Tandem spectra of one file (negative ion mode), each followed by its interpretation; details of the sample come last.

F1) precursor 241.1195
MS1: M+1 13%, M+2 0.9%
74.0954 <9%>
82.0303 <30%> C4H4NO-
141.1040 <20%> C7H13N2O-
169.0988 <8%> C8H13N2O2-
197.1296 <100%> C10H17N2O2-
241.1198 <48%> C11H17N2O4- precursor
Ion C11H17N2O4-, likely [M-H]- of C11H18N2O4; structure open. Class: Carboxylic acids and derivatives. Confidence 0.93. Retention 3.3 min. CE 77.
Chance of each structure for C11H18N2O4 [M-H]-: Pyroglutamylleucine, CC(C)CC(NC(=O)C1CCC(=O)N1)C(=O)O (0.48); PyroglutamylIsoleucine, CCC(C)C(NC(=O)C1CCC(=O)N1)C(=O)O (0.20); CC(C)CC1NC(=O)C(CCC(=O)O)NC1=O (0.04); other (0.28)

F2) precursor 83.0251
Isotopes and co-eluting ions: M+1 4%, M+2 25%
40.0066 <7%>
40.0192 <5%> C2H2N-
41.0146 <26%>
41.9985 <7%> CNO-
68.0017 <3%> C2N2O-•
83.0252 <100%> C3H3N2O- precursor
Ion C3H3N2O-, likely [M-H]- of C3H4N2O; structure open. Confidence 0.98. Retention 3.3 min. CE 77.
Chance of each structure for C3H4N2O [M-H]-: N-cyanoacetamide, CC(=O)NC#N (0.25); other (0.75)

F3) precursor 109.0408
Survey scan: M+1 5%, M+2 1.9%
42.9424 <11%>
50.9734 <12%>
67.0302 <100%> C3H3N2-
67.0342 <14%>
82.0302 <23%> C4H4NO-
104.9230 <13%>
109.0413 <51%> C5H5N2O- precursor
Ion C5H5N2O-, likely [M-H]- of C5H6N2O; structure open. Confidence 0.96. Retention 3.3 min. CE 77.

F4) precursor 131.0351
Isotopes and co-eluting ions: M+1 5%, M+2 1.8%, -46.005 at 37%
55.0191 <27%> C3H3O-
61.9882 <12%>
99.0090 <100%> C4H3O3-
111.1465 <9%>
131.0367 <35%> C5H7O4- precursor
Composition C5H7O4-; not identified further. Confidence 1.00. Retention 3.3 min. CE 77.

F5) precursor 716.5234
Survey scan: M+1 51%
78.9590 <15%> O3P-
129.0314 <2%>
140.0118 <5%> C2H7NO4P-
196.0385 <3%>
253.2177 <4%>
255.2333 <41%> C16H31O2-
281.2075 <2%>
281.2488 <100%> C18H33O2-
281.2889 <4%>
500.0510 <2%>
Head-group and chain ions give phosphatidylethanolamine: PE 16:0_18:1, C39H76NO8P, [M-H]-. Chain lengths come from the fragments; sn-positions and double-bond positions are open. Retention 3.3 min. CE 77.

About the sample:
Sample origin: Escherichia coli
Acquired on: Thermo Orbitrap Exploris 240
Run details: dose: 4x MIC; material: bacterial cell pellet; time: 2 h; strain: clinical isolate
Title: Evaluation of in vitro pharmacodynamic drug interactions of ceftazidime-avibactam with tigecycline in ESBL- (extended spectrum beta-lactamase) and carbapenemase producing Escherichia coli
